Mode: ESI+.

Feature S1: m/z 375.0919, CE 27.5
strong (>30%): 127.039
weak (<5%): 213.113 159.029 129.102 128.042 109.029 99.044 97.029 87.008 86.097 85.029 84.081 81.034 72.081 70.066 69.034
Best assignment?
Ion C15H19O11+, likely [M+H]+ of C15H18O11; structure open. Estimated probability 0.99.
Assigned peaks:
  85.029 C4H5O2+
  127.039 C6H7O3+
Possible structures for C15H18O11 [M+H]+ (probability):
  0.20 Cc1occc(=O)c1OC1OC(COC(=O)CC(=O)O)C(O)C(O)C1O (in silico)
  0.80 not listed

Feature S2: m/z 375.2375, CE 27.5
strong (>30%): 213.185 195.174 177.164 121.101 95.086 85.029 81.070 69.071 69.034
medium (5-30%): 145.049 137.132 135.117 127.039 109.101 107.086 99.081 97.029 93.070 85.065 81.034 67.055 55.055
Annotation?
Composition C19H35O7+; not identified further. Estimated probability 1.00.
Assigned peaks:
  55.055 C4H7+
  67.055 C5H7+
  69.034 C4H5O+
  69.071 C5H9+
  81.034 C5H5O+
  81.070 C6H9+
  85.029 C4H5O2+
  85.065 C5H9O+
  93.070 C7H9+
  95.086 C7H11+
  97.029 C5H5O2+
  99.081 C6H11O+
  107.086 C8H11+
  109.101 C8H13+
  121.101 C9H13+
  127.039 C6H7O3+
  135.117 C10H15+
  137.132 C10H17+
  145.049 C6H9O4+
  177.164 C13H21+
  195.174 C13H23O+
  213.185 C13H25O2+

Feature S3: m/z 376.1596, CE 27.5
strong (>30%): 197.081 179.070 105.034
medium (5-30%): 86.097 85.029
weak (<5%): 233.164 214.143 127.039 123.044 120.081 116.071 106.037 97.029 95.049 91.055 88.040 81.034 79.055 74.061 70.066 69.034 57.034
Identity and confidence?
Composition C16H26NO9+; not identified further. Estimated probability 1.00.
Assigned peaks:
  85.029 C4H5O2+
  91.055 C7H7+
  105.034 C7H5O+
  179.070 C10H11O3+
  197.081 C10H13O4+

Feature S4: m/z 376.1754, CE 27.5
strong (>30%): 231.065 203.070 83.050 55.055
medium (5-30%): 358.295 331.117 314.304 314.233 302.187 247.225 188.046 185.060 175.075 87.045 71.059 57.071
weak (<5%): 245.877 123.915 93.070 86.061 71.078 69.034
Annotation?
Ion C20H26NO6+, likely [M+NH4]+ of C20H22O6; structure open. Estimated probability 0.94.
Assigned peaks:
  55.055 C4H7+
  57.071 C4H9+
  83.050 C5H7O+
  87.045 C4H7O2+
  93.070 C7H9+
  175.075 C11H11O2+
  185.060 C12H9O2+
  188.046 C11H8O3+•
  203.070 C12H11O3+
  231.065 C13H11O4+

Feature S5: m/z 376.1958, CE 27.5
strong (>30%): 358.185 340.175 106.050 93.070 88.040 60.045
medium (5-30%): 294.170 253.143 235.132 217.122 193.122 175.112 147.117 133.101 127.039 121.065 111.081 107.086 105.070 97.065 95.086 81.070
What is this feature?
Composition C17H30NO8+; not identified further. Estimated probability 1.00.
Assigned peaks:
  60.045 C2H6NO+
  81.070 C6H9+
  88.040 C3H6NO2+
  93.070 C7H9+
  95.086 C7H11+
  97.065 C6H9O+
  105.070 C8H9+
  106.050 C3H8NO3+
  107.086 C8H11+
  111.081 C7H11O+
  121.065 C8H9O+
  127.039 C6H7O3+
  133.101 C10H13+
  147.117 C11H15+
  175.112 C12H15O+
  193.122 C12H17O2+
  217.122 C14H17O2+
  235.132 C14H19O3+
  253.143 C14H21O4+
  294.170 C16H24NO4+ (CH6O4 lost)
  340.175 C17H26NO6+ (2 H2O lost)
  358.185 C17H28NO7+ (H2O lost)

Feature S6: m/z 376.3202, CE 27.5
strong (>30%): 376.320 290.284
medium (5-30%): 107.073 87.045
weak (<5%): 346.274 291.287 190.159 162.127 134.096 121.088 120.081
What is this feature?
Composition C24H42NO2+; not identified further. Estimated probability 0.97.
Assigned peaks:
  87.045 C4H7O2+
  107.073 C7H9N+•
  120.081 C8H10N+
  134.096 C9H12N+
  290.284 C20H36N+ (C4H6O2 lost)
  376.320 precursor

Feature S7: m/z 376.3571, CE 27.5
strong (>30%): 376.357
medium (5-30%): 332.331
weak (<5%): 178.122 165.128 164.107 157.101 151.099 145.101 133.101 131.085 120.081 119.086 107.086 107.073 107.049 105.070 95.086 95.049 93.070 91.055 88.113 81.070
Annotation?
Ion formula probably C25H46NO+. Estimated probability 0.81.
Assigned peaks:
  81.070 C6H9+
  88.113 C5H14N+
  91.055 C7H7+
  93.070 C7H9+
  95.049 C6H7O+
  95.086 C7H11+
  105.070 C8H9+
  107.049 C7H7O+
  107.073 C7H9N+•
  107.086 C8H11+
  119.086 C9H11+
  120.081 C8H10N+
  131.085 C10H11+
  133.101 C10H13+
  145.101 C11H13+
  151.099 C9H13NO+•
  157.101 C12H13+
  164.107 C10H14NO+
  165.128 C11H17O+
  178.122 C11H16NO+
  332.331 C23H42N+ (C2H4O lost)
  376.357 precursor

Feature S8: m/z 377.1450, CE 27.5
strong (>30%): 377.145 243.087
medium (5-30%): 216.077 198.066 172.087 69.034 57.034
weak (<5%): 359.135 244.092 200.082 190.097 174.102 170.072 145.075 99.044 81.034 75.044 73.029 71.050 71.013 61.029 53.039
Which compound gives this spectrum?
Neutral formula C17H20N4O6 ([M+H]+); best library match Riboflavin, SMILES Cc1cc2nc3c(=O)[nH]c(=O)nc-3n(CC(O)C(O)C(O)CO)c2cc1C.
Assigned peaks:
  53.039 C4H5+
  57.034 C3H5O+
  61.029 C2H5O2+
  69.034 C4H5O+
  71.013 C3H3O2+
  71.050 C4H7O+
  73.029 C3H5O2+
  75.044 C3H7O2+
  81.034 C5H5O+
  99.044 C5H7O2+
  172.087 C10H10N3+
  190.097 C10H12N3O+
  198.066 C11H8N3O+
  200.082 C11H10N3O+
  216.077 C11H10N3O2+
  359.135 C17H19N4O5+ (H2O lost)
  377.145 precursor

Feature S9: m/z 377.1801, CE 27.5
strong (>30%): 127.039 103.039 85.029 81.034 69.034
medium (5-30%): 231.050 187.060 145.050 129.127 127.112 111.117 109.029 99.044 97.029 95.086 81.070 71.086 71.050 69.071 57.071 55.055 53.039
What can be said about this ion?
Composition C17H29O9+; not identified further. Estimated probability 0.99.
Assigned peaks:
  53.039 C4H5+
  55.055 C4H7+
  57.071 C4H9+
  69.034 C4H5O+
  69.071 C5H9+
  71.050 C4H7O+
  71.086 C5H11+
  81.034 C5H5O+
  81.070 C6H9+
  85.029 C4H5O2+
  95.086 C7H11+
  97.029 C5H5O2+
  99.044 C5H7O2+
  103.039 C4H7O3+
  109.029 C6H5O2+
  111.117 C8H15+
  127.039 C6H7O3+
  127.112 C8H15O+
  129.127 C8H17O+
  145.050 C6H9O4+
  187.060 C8H11O5+
  231.050 C9H11O7+

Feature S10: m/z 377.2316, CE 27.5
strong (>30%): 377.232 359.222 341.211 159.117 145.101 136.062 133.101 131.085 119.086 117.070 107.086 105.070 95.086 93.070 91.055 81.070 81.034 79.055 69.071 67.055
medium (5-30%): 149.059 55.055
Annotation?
Composition C22H33O5+; not identified further. Estimated probability 1.00.
Assigned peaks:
  55.055 C4H7+
  67.055 C5H7+
  69.071 C5H9+
  79.055 C6H7+
  81.034 C5H5O+
  81.070 C6H9+
  91.055 C7H7+
  93.070 C7H9+
  95.086 C7H11+
  105.070 C8H9+
  107.086 C8H11+
  117.070 C9H9+
  119.086 C9H11+
  131.085 C10H11+
  133.101 C10H13+
  145.101 C11H13+
  149.059 C9H9O2+
  159.117 C12H15+
  341.211 C22H29O3+ (2 H2O lost)
  359.222 C22H31O4+ (H2O lost)
  377.232 precursor

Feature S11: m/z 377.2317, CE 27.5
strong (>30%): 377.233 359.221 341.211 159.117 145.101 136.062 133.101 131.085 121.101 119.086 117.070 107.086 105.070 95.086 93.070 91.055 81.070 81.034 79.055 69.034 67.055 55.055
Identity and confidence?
Composition C22H33O5+; not identified further. Estimated probability 0.92.
Assigned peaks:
  55.055 C4H7+
  67.055 C5H7+
  69.034 C4H5O+
  79.055 C6H7+
  81.034 C5H5O+
  81.070 C6H9+
  91.055 C7H7+
  93.070 C7H9+
  95.086 C7H11+
  105.070 C8H9+
  107.086 C8H11+
  117.070 C9H9+
  119.086 C9H11+
  121.101 C9H13+
  131.085 C10H11+
  133.101 C10H13+
  145.101 C11H13+
  159.117 C12H15+
  341.211 C22H29O3+ (2 H2O lost)
  359.221 C22H31O4+ (H2O lost)
  377.233 precursor

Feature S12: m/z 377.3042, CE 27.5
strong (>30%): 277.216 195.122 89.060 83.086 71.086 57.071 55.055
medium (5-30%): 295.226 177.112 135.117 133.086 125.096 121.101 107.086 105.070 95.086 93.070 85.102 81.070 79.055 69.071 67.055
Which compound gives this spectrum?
Composition C24H41O3+; not identified further. Estimated probability 0.99.
Assigned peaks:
  55.055 C4H7+
  57.071 C4H9+
  67.055 C5H7+
  69.071 C5H9+
  71.086 C5H11+
  79.055 C6H7+
  81.070 C6H9+
  83.086 C6H11+
  85.102 C6H13+
  93.070 C7H9+
  95.086 C7H11+
  105.070 C8H9+
  107.086 C8H11+
  121.101 C9H13+
  125.096 C8H13O+
  135.117 C10H15+
  277.216 C18H29O2+
  295.226 C18H31O3+ (C6H10 lost)

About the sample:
Organism listed for the study: Coriandrum sativum
Mass spectrometer: Q Exactive
Dataset: Reference metabolome of Coriandrum sativum, several tissues, redundant spectra removed
